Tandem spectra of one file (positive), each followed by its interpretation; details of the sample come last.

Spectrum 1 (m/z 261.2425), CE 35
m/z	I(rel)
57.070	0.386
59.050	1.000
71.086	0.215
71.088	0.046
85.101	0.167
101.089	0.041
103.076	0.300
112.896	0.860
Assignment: C15H33O3+; most likely C15H32O3 as [M+H]+. No structure assigned. Class: Organooxygen compounds. Confidence 0.96. tR 20.8 min.
Possible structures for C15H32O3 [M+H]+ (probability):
1-[2-(2-methoxyethoxy)ethoxy]decane, CCCCCCCCCCOCCOCCOC (0.45)
something else (0.55)
Annotated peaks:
103.076 C5H11O2+
85.101 C6H13+
71.086 C5H11+
59.050 C3H7O+
57.070 C4H9+

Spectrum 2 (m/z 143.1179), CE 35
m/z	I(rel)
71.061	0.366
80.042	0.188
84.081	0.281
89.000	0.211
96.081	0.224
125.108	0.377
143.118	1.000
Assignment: C7H15N2O+; most likely C7H14N2O as [M+H]+. No structure assigned. Confidence 0.84. tR 20.8 min.
Annotated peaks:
143.118 precursor
125.108 C7H13N2+ loss of H2O
96.081 C6H10N+ loss of CH5NO
84.081 C5H10N+ loss of C2H5NO
71.061 C3H7N2+ loss of C4H8O

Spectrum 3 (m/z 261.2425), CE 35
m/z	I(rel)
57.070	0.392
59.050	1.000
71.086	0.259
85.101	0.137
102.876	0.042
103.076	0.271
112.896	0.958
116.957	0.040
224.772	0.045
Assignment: C15H33O3+; most likely C15H32O3 as [M+H]+. No structure assigned. Confidence 0.96. tR 21.2 min.
Possible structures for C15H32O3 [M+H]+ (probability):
1-[2-(2-methoxyethoxy)ethoxy]decane, CCCCCCCCCCOCCOCCOC (0.45)
something else (0.55)
Annotated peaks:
103.076 C5H11O2+
85.101 C6H13+
71.086 C5H11+
59.050 C3H7O+
57.070 C4H9+

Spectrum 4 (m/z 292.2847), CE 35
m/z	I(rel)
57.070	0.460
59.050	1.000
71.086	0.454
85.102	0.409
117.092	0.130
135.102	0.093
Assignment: C16H38NO3+; most likely C16H34O3 as [M+NH4]+. No structure assigned. Confidence 0.95. tR 21.0 min.
Annotated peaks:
135.102 C6H15O3+
117.092 C6H13O2+
85.102 C6H13+
71.086 C5H11+
59.050 C3H7O+
57.070 C4H9+

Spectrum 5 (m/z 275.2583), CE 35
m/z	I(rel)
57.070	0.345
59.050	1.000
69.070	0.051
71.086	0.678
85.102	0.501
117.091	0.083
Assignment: C16H35O3+; most likely C16H34O3 as [M+H]+. No structure assigned. Confidence 0.99. tR 21.0 min.
Possible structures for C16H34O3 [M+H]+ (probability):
1-(1-decoxypropan-2-yloxy)propan-2-ol, CCCCCCCCCCOCC(C)OCC(C)O (0.11)
CC(C)CCCC(C)CCOCC(C)OCC(C)O (in silico) (0.08)
something else (0.81)
Annotated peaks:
117.091 C6H13O2+
85.102 C6H13+
71.086 C5H11+
69.070 C5H9+
59.050 C3H7O+
57.070 C4H9+

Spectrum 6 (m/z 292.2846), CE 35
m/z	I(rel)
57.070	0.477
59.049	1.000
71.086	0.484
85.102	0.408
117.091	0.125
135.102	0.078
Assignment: C16H38NO3+; most likely C16H34O3 as [M+NH4]+. No structure assigned. Confidence 0.95. tR 21.1 min.
Annotated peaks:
135.102 C6H15O3+
117.091 C6H13O2+
85.102 C6H13+
71.086 C5H11+
59.049 C3H7O+
57.070 C4H9+

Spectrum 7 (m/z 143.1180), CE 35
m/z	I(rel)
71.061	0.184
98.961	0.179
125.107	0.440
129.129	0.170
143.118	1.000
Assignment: The ion is C7H15N2O+. Confidence 0.99. tR 20.9 min.
Annotated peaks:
143.118 precursor
125.107 C7H13N2+ loss of H2O
71.061 C3H7N2+ loss of C4H8O

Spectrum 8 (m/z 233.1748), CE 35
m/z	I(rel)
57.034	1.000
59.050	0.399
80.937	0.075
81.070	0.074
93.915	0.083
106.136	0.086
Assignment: The ion is C12H25O4+. Confidence 0.98. tR 21.1 min.
Possible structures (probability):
C=CCOCC(C)OCC(C)OCC(C)O as [M+H]+ (0.05)
Tetrapropylene glycol, CC(O)COC(C)COC(C)COC(C)CO as [M+H-H2O]+ (0.05)
something else (0.90)
Annotated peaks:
81.070 C6H9+
59.050 C3H7O+
57.034 C3H5O+

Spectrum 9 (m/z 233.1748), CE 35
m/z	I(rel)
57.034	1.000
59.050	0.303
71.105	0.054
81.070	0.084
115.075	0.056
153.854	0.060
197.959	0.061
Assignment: The ion is C12H25O4+. Confidence 0.98. tR 20.9 min.
Possible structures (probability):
C=CCOCC(C)OCC(C)OCC(C)O as [M+H]+ (0.05)
Tetrapropylene glycol, CC(O)COC(C)COC(C)COC(C)CO as [M+H-H2O]+ (0.05)
something else (0.90)
Annotated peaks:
115.075 C6H11O2+
81.070 C6H9+
59.050 C3H7O+
57.034 C3H5O+

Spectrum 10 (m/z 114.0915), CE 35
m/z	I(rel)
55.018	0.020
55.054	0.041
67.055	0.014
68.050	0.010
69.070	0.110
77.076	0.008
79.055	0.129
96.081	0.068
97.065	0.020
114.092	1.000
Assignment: The ion is C6H12NO+. Confidence 1.00. tR 21.0 min.
Annotated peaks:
114.092 precursor
97.065 C6H9O+ loss of NH3
96.081 C6H10N+ loss of H2O
79.055 C6H7+ loss of H2O + NH3
69.070 C5H9+ loss of CH3NO
68.050 C4H6N+ loss of C2H6O
67.055 C5H7+ loss of CH5NO
55.054 C4H7+ loss of C2H5NO
55.018 C3H3O+ loss of C3H9N

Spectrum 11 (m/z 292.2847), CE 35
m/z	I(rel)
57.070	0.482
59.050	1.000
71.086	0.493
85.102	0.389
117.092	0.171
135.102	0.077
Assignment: C16H38NO3+; most likely C16H34O3 as [M+NH4]+. No structure assigned. Confidence 0.95. tR 20.7 min.
Annotated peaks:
135.102 C6H15O3+
117.092 C6H13O2+
85.102 C6H13+
71.086 C5H11+
59.050 C3H7O+
57.070 C4H9+

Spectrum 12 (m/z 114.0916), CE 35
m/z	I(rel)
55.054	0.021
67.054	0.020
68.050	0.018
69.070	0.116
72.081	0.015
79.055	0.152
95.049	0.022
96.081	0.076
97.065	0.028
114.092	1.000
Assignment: The ion is C6H12NO+. Confidence 1.00. tR 21.2 min.
Annotated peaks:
114.092 precursor
97.065 C6H9O+ loss of NH3
96.081 C6H10N+ loss of H2O
79.055 C6H7+ loss of H2O + NH3
72.081 C4H10N+ loss of C2H2O
69.070 C5H9+ loss of CH3NO
68.050 C4H6N+ loss of C2H6O
67.054 C5H7+ loss of CH5NO
55.054 C4H7+ loss of C2H5NO

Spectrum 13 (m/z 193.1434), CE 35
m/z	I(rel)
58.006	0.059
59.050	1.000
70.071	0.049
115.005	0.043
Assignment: The ion is C9H21O4+. Confidence 0.96. tR 21.2 min.
Annotated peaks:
59.050 C3H7O+

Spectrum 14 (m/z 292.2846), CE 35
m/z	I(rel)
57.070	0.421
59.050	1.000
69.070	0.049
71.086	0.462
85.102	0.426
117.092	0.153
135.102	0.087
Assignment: C16H38NO3+; most likely C16H34O3 as [M+NH4]+. No structure assigned. Confidence 0.95. tR 20.8 min.
Annotated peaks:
135.102 C6H15O3+
117.092 C6H13O2+
85.102 C6H13+
71.086 C5H11+
69.070 C5H9+
59.050 C3H7O+
57.070 C4H9+

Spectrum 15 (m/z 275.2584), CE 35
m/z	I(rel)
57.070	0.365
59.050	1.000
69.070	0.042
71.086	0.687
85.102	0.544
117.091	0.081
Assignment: C16H35O3+; most likely C16H34O3 as [M+H]+. No structure assigned. Confidence 0.99. tR 21.3 min.
Possible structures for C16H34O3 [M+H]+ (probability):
1-(1-decoxypropan-2-yloxy)propan-2-ol, CCCCCCCCCCOCC(C)OCC(C)O (0.11)
CC(C)CCCC(C)CCOCC(C)OCC(C)O (in silico) (0.08)
something else (0.81)
Annotated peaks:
117.091 C6H13O2+
85.102 C6H13+
71.086 C5H11+
69.070 C5H9+
59.050 C3H7O+
57.070 C4H9+

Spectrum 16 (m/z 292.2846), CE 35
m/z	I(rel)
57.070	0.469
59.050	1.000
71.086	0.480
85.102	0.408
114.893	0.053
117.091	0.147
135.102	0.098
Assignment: C16H38NO3+; most likely C16H34O3 as [M+NH4]+. No structure assigned. Confidence 0.95. tR 21.2 min.
Annotated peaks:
135.102 C6H15O3+
117.091 C6H13O2+
85.102 C6H13+
71.086 C5H11+
59.050 C3H7O+
57.070 C4H9+

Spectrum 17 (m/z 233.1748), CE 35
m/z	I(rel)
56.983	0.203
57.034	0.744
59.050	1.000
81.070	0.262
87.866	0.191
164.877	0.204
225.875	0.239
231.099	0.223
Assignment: The ion is C12H25O4+. Confidence 0.98. tR 20.7 min.
Possible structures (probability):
C=CCOCC(C)OCC(C)OCC(C)O as [M+H]+ (0.05)
Tetrapropylene glycol, CC(O)COC(C)COC(C)COC(C)CO as [M+H-H2O]+ (0.05)
something else (0.90)
Annotated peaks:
81.070 C6H9+
59.050 C3H7O+
57.034 C3H5O+

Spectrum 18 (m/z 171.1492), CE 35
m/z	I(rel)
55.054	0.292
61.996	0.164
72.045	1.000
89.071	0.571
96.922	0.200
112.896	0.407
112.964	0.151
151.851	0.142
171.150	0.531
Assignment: C9H19N2O+; most likely C9H18N2O as [M+H]+. No structure assigned. Confidence 0.93. tR 20.7 min.
Possible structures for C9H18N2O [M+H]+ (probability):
3-Cyclohexyl-1,1-dimethylurea, CN(C)C(=O)NC1CCCCC1 (0.25)
something else (0.75)
Annotated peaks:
171.150 precursor
89.071 C3H9N2O+ loss of C6H10
72.045 C3H6NO+ loss of C6H13N
55.054 C4H7+

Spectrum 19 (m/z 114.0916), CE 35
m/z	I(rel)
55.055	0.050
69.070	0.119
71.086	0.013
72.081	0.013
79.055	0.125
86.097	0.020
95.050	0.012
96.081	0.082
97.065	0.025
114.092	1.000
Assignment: The ion is C6H12NO+. Confidence 1.00. tR 20.9 min.
Annotated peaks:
114.092 precursor
97.065 C6H9O+ loss of NH3
96.081 C6H10N+ loss of H2O
86.097 C5H12N+ loss of CO
79.055 C6H7+ loss of H2O + NH3
72.081 C4H10N+ loss of C2H2O
71.086 C5H11+ loss of HNCO
69.070 C5H9+ loss of CH3NO
55.055 C4H7+ loss of C2H5NO

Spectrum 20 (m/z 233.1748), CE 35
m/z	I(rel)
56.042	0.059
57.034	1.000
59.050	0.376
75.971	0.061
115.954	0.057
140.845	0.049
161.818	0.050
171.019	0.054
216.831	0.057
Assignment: The ion is C12H25O4+. Confidence 0.91. tR 21.0 min.
Possible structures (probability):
CC=COCC(C)OCC(C)OCC(C)O as [M+H]+ (0.05)
Tetrapropylene glycol, CC(O)COC(C)COC(C)COC(C)CO as [M+H-H2O]+ (0.04)
CC=COC(C)COCC(C)OCC(C)O as [M+H]+ (in silico) (0.04)
something else (0.87)
Annotated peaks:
59.050 C3H7O+
57.034 C3H5O+

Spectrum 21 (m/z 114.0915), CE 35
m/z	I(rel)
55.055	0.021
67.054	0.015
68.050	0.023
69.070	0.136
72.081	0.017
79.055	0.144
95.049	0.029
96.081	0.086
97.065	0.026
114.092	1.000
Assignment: The ion is C6H12NO+. Confidence 1.00. tR 21.3 min.
Annotated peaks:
114.092 precursor
97.065 C6H9O+ loss of NH3
96.081 C6H10N+ loss of H2O
79.055 C6H7+ loss of H2O + NH3
72.081 C4H10N+ loss of C2H2O
69.070 C5H9+ loss of CH3NO
68.050 C4H6N+ loss of C2H6O
67.054 C5H7+ loss of CH5NO
55.055 C4H7+ loss of C2H5NO

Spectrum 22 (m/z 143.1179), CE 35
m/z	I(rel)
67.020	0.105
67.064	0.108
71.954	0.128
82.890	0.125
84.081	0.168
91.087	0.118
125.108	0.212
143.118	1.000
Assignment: The ion is C7H15N2O+. Confidence 0.95. tR 21.2 min.
Annotated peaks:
143.118 precursor
125.108 C7H13N2+ loss of H2O
91.087 C3H11N2O+ loss of C4H4
84.081 C5H10N+ loss of C2H5NO

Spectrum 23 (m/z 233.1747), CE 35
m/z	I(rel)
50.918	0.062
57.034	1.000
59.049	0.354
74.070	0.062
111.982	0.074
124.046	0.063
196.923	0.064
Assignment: The ion is C12H25O4+. Confidence 0.97. tR 21.1 min.
Annotated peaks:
59.049 C3H7O+
57.034 C3H5O+

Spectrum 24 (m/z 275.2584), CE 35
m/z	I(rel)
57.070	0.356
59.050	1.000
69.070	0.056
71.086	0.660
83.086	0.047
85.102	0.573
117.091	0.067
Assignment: C16H35O3+; most likely C16H34O3 as [M+H]+. No structure assigned. Confidence 0.99. tR 20.9 min.
Possible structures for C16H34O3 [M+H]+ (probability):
1-(1-decoxypropan-2-yloxy)propan-2-ol, CCCCCCCCCCOCC(C)OCC(C)O (0.11)
CC(C)CCCC(C)CCOCC(C)OCC(C)O (in silico) (0.08)
something else (0.81)
Annotated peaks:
117.091 C6H13O2+
85.102 C6H13+
83.086 C6H11+
71.086 C5H11+
69.070 C5H9+
59.050 C3H7O+
57.070 C4H9+

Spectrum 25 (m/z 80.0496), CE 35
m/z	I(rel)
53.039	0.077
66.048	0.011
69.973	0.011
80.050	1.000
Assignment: The ion is C5H6N+. Confidence 1.00. tR 21.1 min.
Annotated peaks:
80.050 precursor
53.039 C4H5+ loss of HCN

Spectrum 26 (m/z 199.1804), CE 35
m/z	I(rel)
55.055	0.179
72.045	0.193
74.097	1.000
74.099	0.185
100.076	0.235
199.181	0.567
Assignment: C11H23N2O+; most likely C11H22N2O as [M+H]+. No structure assigned. Class: Organic carbonic acids and derivatives. Confidence 0.92. tR 20.9 min.
Possible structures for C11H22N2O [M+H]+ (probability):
3-cyclohexyl-1,1-diethylurea, CCN(CC)C(=O)NC1CCCCC1 (0.28)
something else (0.72)
Annotated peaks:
199.181 precursor
100.076 C5H10NO+ loss of C6H13N
74.097 C4H12N+
72.045 C3H6NO+
55.055 C4H7+

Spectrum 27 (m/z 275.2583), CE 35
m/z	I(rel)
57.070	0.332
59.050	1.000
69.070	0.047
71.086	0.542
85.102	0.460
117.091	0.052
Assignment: C16H35O3+; most likely C16H34O3 as [M+H]+. No structure assigned. Confidence 0.99. tR 21.1 min.
Possible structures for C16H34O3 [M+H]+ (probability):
1-(1-decoxypropan-2-yloxy)propan-2-ol, CCCCCCCCCCOCC(C)OCC(C)O (0.11)
CC(C)CCCC(C)CCOCC(C)OCC(C)O (in silico) (0.08)
something else (0.81)
Annotated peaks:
117.091 C6H13O2+
85.102 C6H13+
71.086 C5H11+
69.070 C5H9+
59.050 C3H7O+
57.070 C4H9+

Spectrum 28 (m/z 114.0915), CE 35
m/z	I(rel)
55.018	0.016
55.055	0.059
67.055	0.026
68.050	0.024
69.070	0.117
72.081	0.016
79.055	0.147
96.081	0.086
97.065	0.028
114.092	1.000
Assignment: The ion is C6H12NO+. Confidence 1.00. tR 21.1 min.
Annotated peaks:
114.092 precursor
97.065 C6H9O+ loss of NH3
96.081 C6H10N+ loss of H2O
79.055 C6H7+ loss of H2O + NH3
72.081 C4H10N+ loss of C2H2O
69.070 C5H9+ loss of CH3NO
68.050 C4H6N+ loss of C2H6O
67.055 C5H7+ loss of CH5NO
55.055 C4H7+ loss of C2H5NO
55.018 C3H3O+ loss of C3H9N

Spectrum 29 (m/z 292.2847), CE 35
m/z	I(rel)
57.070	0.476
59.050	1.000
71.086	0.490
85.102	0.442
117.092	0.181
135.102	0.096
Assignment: C16H38NO3+; most likely C16H34O3 as [M+NH4]+. No structure assigned. Confidence 0.95. tR 20.9 min.
Annotated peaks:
135.102 C6H15O3+
117.092 C6H13O2+
85.102 C6H13+
71.086 C5H11+
59.050 C3H7O+
57.070 C4H9+

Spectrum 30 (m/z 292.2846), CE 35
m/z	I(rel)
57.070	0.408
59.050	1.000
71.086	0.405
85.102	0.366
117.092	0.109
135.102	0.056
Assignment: C16H38NO3+; most likely C16H34O3 as [M+NH4]+. No structure assigned. Confidence 0.95. tR 21.2 min.
Annotated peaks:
135.102 C6H15O3+
117.092 C6H13O2+
85.102 C6H13+
71.086 C5H11+
59.050 C3H7O+
57.070 C4H9+

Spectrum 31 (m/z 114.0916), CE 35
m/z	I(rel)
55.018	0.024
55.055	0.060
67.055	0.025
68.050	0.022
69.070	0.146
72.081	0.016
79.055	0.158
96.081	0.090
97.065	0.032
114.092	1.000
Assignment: The ion is C6H12NO+. Confidence 1.00. tR 21.3 min.
Annotated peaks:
114.092 precursor
97.065 C6H9O+ loss of NH3
96.081 C6H10N+ loss of H2O
79.055 C6H7+ loss of H2O + NH3
72.081 C4H10N+ loss of C2H2O
69.070 C5H9+ loss of CH3NO
68.050 C4H6N+ loss of C2H6O
67.055 C5H7+ loss of CH5NO
55.055 C4H7+ loss of C2H5NO
55.018 C3H3O+ loss of C3H9N

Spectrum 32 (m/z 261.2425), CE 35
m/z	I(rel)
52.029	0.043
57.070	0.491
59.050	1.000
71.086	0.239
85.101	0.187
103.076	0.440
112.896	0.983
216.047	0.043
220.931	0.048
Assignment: C15H33O3+; most likely C15H32O3 as [M+H]+. No structure assigned. Confidence 0.96. tR 21.0 min.
Possible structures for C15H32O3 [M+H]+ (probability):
1-[2-(2-methoxyethoxy)ethoxy]decane, CCCCCCCCCCOCCOCCOC (0.45)
something else (0.55)
Annotated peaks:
103.076 C5H11O2+
85.101 C6H13+
71.086 C5H11+
59.050 C3H7O+
57.070 C4H9+

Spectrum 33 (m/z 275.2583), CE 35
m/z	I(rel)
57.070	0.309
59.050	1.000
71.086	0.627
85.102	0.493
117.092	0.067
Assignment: C16H35O3+; most likely C16H34O3 as [M+H]+. No structure assigned. Confidence 0.99. tR 21.1 min.
Possible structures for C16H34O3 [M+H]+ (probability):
1-(1-decoxypropan-2-yloxy)propan-2-ol, CCCCCCCCCCOCC(C)OCC(C)O (0.11)
CC(C)CCCC(C)CCOCC(C)OCC(C)O (in silico) (0.08)
something else (0.81)
Annotated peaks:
117.092 C6H13O2+
85.102 C6H13+
71.086 C5H11+
59.050 C3H7O+
57.070 C4H9+

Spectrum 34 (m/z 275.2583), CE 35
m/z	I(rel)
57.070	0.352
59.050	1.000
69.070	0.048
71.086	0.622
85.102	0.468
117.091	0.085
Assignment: C16H35O3+; most likely C16H34O3 as [M+H]+. No structure assigned. Confidence 0.99. tR 21.2 min.
Possible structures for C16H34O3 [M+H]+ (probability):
1-(1-decoxypropan-2-yloxy)propan-2-ol, CCCCCCCCCCOCC(C)OCC(C)O (0.11)
CC(C)CCCC(C)CCOCC(C)OCC(C)O (in silico) (0.08)
something else (0.81)
Annotated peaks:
117.091 C6H13O2+
85.102 C6H13+
71.086 C5H11+
69.070 C5H9+
59.050 C3H7O+
57.070 C4H9+

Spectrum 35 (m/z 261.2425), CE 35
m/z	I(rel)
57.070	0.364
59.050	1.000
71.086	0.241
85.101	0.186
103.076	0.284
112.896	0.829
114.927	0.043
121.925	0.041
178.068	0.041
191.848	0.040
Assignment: C15H33O3+; most likely C15H32O3 as [M+H]+. No structure assigned. Class: Organooxygen compounds. Confidence 0.96. tR 21.1 min.
Possible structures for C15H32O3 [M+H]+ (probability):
1-[2-(2-methoxyethoxy)ethoxy]decane, CCCCCCCCCCOCCOCCOC (0.45)
something else (0.55)
Annotated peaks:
103.076 C5H11O2+
85.101 C6H13+
71.086 C5H11+
59.050 C3H7O+
57.070 C4H9+

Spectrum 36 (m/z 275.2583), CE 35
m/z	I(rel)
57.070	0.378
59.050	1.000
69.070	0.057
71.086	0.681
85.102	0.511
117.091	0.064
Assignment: C16H35O3+; most likely C16H34O3 as [M+H]+. No structure assigned. Confidence 0.99. tR 20.8 min.
Possible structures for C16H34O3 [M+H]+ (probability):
1-(1-decoxypropan-2-yloxy)propan-2-ol, CCCCCCCCCCOCC(C)OCC(C)O (0.11)
CC(C)CCCC(C)CCOCC(C)OCC(C)O (in silico) (0.08)
something else (0.81)
Annotated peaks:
117.091 C6H13O2+
85.102 C6H13+
71.086 C5H11+
69.070 C5H9+
59.050 C3H7O+
57.070 C4H9+

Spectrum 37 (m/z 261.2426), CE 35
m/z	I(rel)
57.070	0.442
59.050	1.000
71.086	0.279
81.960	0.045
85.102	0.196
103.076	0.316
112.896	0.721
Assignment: C15H33O3+; most likely C15H32O3 as [M+H]+. No structure assigned. Class: Organooxygen compounds. Confidence 0.97. tR 20.9 min.
Possible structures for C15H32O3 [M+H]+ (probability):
1-[2-(2-methoxyethoxy)ethoxy]decane, CCCCCCCCCCOCCOCCOC (0.45)
something else (0.55)
Annotated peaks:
103.076 C5H11O2+
85.102 C6H13+
71.086 C5H11+
59.050 C3H7O+
57.070 C4H9+

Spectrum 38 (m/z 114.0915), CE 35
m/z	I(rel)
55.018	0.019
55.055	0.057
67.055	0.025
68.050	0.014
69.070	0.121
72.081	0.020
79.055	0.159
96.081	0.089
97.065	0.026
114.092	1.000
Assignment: The ion is C6H12NO+. Confidence 1.00. tR 20.8 min.
Annotated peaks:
114.092 precursor
97.065 C6H9O+ loss of NH3
96.081 C6H10N+ loss of H2O
79.055 C6H7+ loss of H2O + NH3
72.081 C4H10N+ loss of C2H2O
69.070 C5H9+ loss of CH3NO
68.050 C4H6N+ loss of C2H6O
67.055 C5H7+ loss of CH5NO
55.055 C4H7+ loss of C2H5NO
55.018 C3H3O+ loss of C3H9N

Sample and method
Source: Vibrio cholerae
Mass spectrometer: Thermo Fusion Orbitrap
Method: hilic pos
Strain: N16961 background
Material: bacterial cells
Sample: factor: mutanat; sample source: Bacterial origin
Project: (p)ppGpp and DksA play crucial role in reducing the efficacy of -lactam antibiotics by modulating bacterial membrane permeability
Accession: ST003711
